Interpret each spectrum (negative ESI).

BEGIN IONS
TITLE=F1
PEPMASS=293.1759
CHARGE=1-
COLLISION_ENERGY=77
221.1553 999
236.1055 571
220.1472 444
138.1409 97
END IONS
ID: Ion C17H25O4-, likely [M-H]- of C17H26O4; structure open. It comes off at 10.6 min.
Candidates for C17H26O4 [M-H]-, with the chance of each: 0.36 CC(C)(C)C1=CC(O)(CCC(=O)O)C=C(C(C)(C)C)C1=O; 0.04 CCOC(=O)C1=CC(O)(C(C)(C)C)C(=O)C(C(C)(C)C)=C1; 0.04 (3,5-ditert-butyl-4-hydroxyphenyl) 3-hydroxypropanoate, CC(C)(C)c1cc(OC(=O)CCO)cc(C(C)(C)C)c1O; 0.56 none of these

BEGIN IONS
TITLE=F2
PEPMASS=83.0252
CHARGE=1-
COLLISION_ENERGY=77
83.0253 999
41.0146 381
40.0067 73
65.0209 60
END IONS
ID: Ion C3H3N2O-, likely [M-H]- of C3H4N2O; structure open. It comes off at 10.9 min.
Candidates for C3H4N2O [M-H]-, with the chance of each: 0.11 N-cyanoacetamide, CC(=O)NC#N; 0.89 none of these

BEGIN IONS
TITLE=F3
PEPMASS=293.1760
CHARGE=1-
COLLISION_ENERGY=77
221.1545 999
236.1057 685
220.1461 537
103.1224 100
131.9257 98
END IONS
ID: Composition C17H25O4-; not identified further. Class: Prenol lipids. It comes off at 10.5 min.

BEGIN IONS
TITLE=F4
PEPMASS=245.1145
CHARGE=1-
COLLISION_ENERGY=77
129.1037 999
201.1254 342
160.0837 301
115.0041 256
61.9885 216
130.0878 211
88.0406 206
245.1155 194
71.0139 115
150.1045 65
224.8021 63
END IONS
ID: Composition C10H17N2O5-; not identified further. Class: Carboxylic acids and derivatives. It comes off at 10.9 min.

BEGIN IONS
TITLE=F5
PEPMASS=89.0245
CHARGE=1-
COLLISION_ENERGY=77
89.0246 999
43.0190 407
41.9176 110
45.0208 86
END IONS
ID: Composition C3H5O3-; not identified further. It comes off at 10.6 min.

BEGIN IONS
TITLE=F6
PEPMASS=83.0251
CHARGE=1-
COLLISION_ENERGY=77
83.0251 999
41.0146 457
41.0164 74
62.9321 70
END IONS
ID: Ion C3H3N2O-, likely [M-H]- of C3H4N2O; structure open. It comes off at 10.4 min.
Candidates for C3H4N2O [M-H]-, with the chance of each: 0.30 N-cyanoacetamide, CC(=O)NC#N; 0.70 none of these

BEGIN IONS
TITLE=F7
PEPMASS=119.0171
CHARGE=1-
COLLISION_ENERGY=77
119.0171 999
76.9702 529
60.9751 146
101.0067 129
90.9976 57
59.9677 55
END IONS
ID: Ion formula probably C4H7O2S-. Class: Sulfonyls. It comes off at 10.7 min.

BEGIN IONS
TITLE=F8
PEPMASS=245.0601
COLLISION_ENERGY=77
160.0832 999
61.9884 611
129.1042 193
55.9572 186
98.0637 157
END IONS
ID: Unknown. It comes off at 10.6 min.

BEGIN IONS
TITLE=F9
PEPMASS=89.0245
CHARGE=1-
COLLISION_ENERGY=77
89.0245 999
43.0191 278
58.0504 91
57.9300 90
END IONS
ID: Composition C3H5O3-; not identified further. It comes off at 10.5 min.

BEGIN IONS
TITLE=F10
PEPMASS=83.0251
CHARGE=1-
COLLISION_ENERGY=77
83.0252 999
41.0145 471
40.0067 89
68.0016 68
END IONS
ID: Ion C3H3N2O-, likely [M-H]- of C3H4N2O; structure open. It comes off at 10.5 min.
Candidates for C3H4N2O [M-H]-, with the chance of each: 0.43 N-cyanoacetamide, CC(=O)NC#N; 0.57 none of these

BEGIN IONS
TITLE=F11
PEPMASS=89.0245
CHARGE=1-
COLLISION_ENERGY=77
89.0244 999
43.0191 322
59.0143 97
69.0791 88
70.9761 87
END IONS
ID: Composition C3H5O3-; not identified further. It comes off at 10.8 min.

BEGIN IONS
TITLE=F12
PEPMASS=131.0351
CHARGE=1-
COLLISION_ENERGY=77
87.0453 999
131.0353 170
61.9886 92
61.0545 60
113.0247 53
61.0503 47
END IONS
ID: Composition C5H7O4-; not identified further. Class: Fatty Acyls. It comes off at 10.8 min.

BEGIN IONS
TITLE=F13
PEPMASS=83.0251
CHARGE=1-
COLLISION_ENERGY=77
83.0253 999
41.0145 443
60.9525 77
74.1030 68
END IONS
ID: Composition C3H3N2O-; not identified further. It comes off at 10.5 min.

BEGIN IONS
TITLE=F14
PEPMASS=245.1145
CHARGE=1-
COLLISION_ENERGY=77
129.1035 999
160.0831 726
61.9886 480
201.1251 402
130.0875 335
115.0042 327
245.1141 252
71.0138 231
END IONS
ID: Composition C10H17N2O5-; not identified further. Class: Carboxylic acids and derivatives. It comes off at 10.9 min.

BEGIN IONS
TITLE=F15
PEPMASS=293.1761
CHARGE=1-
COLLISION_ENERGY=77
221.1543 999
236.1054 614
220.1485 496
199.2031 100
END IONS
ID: Ion C17H25O4-, likely [M-H]- of C17H26O4; structure open. It comes off at 10.8 min.
Candidates for C17H26O4 [M-H]-, with the chance of each: 0.36 CC(C)(C)C1=CC(O)(CCC(=O)O)C=C(C(C)(C)C)C1=O; 0.04 CCOC(=O)C1=CC(O)(C(C)(C)C)C(=O)C(C(C)(C)C)=C1; 0.04 (3,5-ditert-butyl-4-hydroxyphenyl) 3-hydroxypropanoate, CC(C)(C)c1cc(OC(=O)CCO)cc(C(C)(C)C)c1O; 0.56 none of these

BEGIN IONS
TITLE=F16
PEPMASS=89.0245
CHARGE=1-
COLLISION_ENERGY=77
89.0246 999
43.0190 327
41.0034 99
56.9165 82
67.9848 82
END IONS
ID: Composition C3H5O3-; not identified further. Class: Hydroxy acids and derivatives. It comes off at 10.4 min.

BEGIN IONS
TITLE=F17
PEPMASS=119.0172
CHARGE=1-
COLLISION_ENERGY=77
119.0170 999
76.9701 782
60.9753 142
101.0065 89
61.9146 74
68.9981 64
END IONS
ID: Ion formula probably C4H7O2S-. Class: Sulfonyls. It comes off at 10.7 min.

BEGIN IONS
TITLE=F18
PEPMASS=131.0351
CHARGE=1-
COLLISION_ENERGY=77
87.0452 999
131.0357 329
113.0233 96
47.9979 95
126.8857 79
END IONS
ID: Composition C5H7O4-; not identified further. It comes off at 10.5 min.

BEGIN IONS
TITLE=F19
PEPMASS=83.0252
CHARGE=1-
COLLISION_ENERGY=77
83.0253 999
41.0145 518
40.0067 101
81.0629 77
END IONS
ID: Composition C3H3N2O-; not identified further. It comes off at 10.6 min.
Candidates for C3H4N2O [M-H]-, with the chance of each: 0.28 1,3-Dihydroimidazol-2-one, O=c1[nH]cc[nH]1; 0.05 Cyanoacetamide, N#CCC(N)=O; 0.05 4H-1,3-oxazol-5-imine, N=C1CN=CO1; 0.62 none of these

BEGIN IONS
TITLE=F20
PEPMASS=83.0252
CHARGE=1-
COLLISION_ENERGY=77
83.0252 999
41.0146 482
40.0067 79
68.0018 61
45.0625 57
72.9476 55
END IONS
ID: Ion C3H3N2O-, likely [M-H]- of C3H4N2O; structure open. It comes off at 10.7 min.
Candidates for C3H4N2O [M-H]-, with the chance of each: 0.43 N-cyanoacetamide, CC(=O)NC#N; 0.57 none of these

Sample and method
Source: Escherichia coli
Mass spectrometer: Thermo Orbitrap Exploris 240
Time: 2 h
Treatment: untreated growth control
Strain: clinical isolate
Material: bacterial cell pellet
Run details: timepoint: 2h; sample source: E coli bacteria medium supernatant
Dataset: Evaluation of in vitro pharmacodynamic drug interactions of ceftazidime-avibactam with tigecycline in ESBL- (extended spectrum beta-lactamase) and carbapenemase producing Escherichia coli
